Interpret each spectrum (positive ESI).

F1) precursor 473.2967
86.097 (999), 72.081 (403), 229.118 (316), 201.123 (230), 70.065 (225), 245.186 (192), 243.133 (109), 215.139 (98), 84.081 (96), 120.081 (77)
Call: Likely formula C22H40N4O7 ([M+H]+, ion C22H41N4O7+). (p = 0.99). RT 3.0 min.
Peak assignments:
- 245.186 = C12H25N2O3+
- 243.133 = C11H19N2O4+
- 229.118 = C10H17N2O4+
- 215.139 = C10H19N2O3+
- 201.123 = C9H17N2O3+
- 120.081 = C8H10N+
- 86.097 = C5H12N+
- 84.081 = C5H10N+
- 72.081 = C4H10N+
- 70.065 = C4H8N+

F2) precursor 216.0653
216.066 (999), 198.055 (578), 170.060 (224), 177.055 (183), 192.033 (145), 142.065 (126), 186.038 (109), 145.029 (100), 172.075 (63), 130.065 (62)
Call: Likely formula C12H9NO3 ([M+H]+, ion C12H10NO3+). (p = 0.88). RT 3.1 min.
Peak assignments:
- 216.066 = C12H10NO3+ (precursor)
- 198.055 = C12H8NO2+
- 177.055 = C10H9O3+
- 172.075 = C11H10NO+
- 170.060 = C11H8NO+
- 145.029 = C9H5O2+
- 142.065 = C10H8N+
- 130.065 = C9H8N+
Chance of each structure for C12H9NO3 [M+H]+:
- O=C(O)c1cccc(-c2ccncc2)c1O (in silico): 0.11
- something else: 0.89

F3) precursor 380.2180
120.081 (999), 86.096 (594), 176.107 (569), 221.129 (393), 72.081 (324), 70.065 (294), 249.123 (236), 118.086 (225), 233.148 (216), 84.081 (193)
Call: Likely formula C19H29N3O5 ([M+H]+, ion C19H30N3O5+). (p = 0.96). RT 3.1 min.
Peak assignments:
- 249.123 = C13H17N2O3+
- 221.129 = C12H17N2O2+
- 176.107 = C11H14NO+
- 120.081 = C8H10N+
- 118.086 = C5H12NO2+
- 86.096 = C5H12N+
- 84.081 = C5H10N+
- 72.081 = C4H10N+
- 70.065 = C4H8N+

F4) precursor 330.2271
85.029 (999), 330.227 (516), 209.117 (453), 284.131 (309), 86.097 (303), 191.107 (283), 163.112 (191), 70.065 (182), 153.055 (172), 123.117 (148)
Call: Lipid: CAR 10:1;O (C17H31NO5, [M+H]+). RT 2.9 min.
Peak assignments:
- 330.227 = C17H32NO5+ (precursor)
- 163.112 = C11H15O+
- 153.055 = C8H9O3+
- 123.117 = C9H15+
- 86.097 = C5H12N+
- 85.029 = C4H5O2+
- 70.065 = C4H8N+

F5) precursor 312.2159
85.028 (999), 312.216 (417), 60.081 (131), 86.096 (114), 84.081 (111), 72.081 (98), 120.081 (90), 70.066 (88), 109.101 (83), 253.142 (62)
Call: Fragments are those of a acylcarnitine. Mass fits CAR 10:2, C17H29NO4, as [M+H]+. RT 3.0 min.
Peak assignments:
- 312.216 = C17H30NO4+ (precursor)
- 253.142 = C14H21O4+
- 120.081 = C8H10N+
- 109.101 = C8H13+
- 86.096 = C5H12N+
- 85.028 = C4H5O2+
- 84.081 = C5H10N+
- 72.081 = C4H10N+
- 70.066 = C4H8N+
- 60.081 = C3H10N+

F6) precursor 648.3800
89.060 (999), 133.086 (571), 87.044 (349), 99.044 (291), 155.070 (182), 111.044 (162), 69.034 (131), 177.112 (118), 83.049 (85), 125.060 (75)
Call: Likely formula C28H54O15 ([M+NH4]+, ion C28H58NO15+). (p = 0.96). RT 3.0 min.
Peak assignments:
- 177.112 = C8H17O4+
- 155.070 = C8H11O3+
- 133.086 = C6H13O3+
- 125.060 = C7H9O2+
- 111.044 = C6H7O2+
- 99.044 = C5H7O2+
- 89.060 = C4H9O2+
- 87.044 = C4H7O2+
- 83.049 = C5H7O+
- 69.034 = C4H5O+
Chance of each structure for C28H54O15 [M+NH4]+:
- OCCOCCOCCOCCOCCOCCOC1COC2C(OCCOCCOCCOCCOCCO)COC12 (in silico): 0.14
- something else: 0.86

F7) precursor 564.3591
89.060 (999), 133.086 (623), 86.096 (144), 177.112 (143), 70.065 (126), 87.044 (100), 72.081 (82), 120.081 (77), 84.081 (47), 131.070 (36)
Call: Composition C24H54NO13+; not identified further. Class: Organooxygen compounds. (p = 1.00). RT 3.0 min.
Peak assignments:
- 177.112 = C8H17O4+
- 133.086 = C6H13O3+
- 89.060 = C4H9O2+
- 87.044 = C4H7O2+

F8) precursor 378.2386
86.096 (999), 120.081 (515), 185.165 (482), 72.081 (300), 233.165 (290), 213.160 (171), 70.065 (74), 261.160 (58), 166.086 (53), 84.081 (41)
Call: Likely formula C20H31N3O4 ([M+H]+, ion C20H32N3O4+). (p = 1.00). RT 3.0 min.
Peak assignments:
- 261.160 = C15H21N2O2+
- 233.165 = C14H21N2O+
- 213.160 = C11H21N2O2+
- 185.165 = C10H21N2O+
- 166.086 = C9H12NO2+
- 120.081 = C8H10N+
- 86.096 = C5H12N+
- 84.081 = C5H10N+
- 72.081 = C4H10N+
- 70.065 = C4H8N+
Chance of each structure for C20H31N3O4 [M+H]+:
- Ile-Phe-Val, CCC(C)C(N)C(=O)NC(Cc1ccccc1)C(=O)NC(C(=O)O)C(C)C: 0.23
- Leu-Phe-Val, CC(C)CC(N)C(=O)NC(Cc1ccccc1)C(=O)NC(C(=O)O)C(C)C: 0.05
- Leu-Val-Phe, CC(C)CC(N)C(=O)NC(C(=O)NC(Cc1ccccc1)C(=O)O)C(C)C: 0.04
- something else: 0.68

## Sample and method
Organism: Homo sapiens
MS platform: Q Exactive
Preparation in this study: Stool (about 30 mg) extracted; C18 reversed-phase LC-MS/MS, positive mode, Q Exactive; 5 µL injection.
Sample metadata: method: C18 reversed-phase, positive mode, Q Exactive; material: feces; clinical group: inflammatory bowel disease
Project: SEED - Hyperbaric
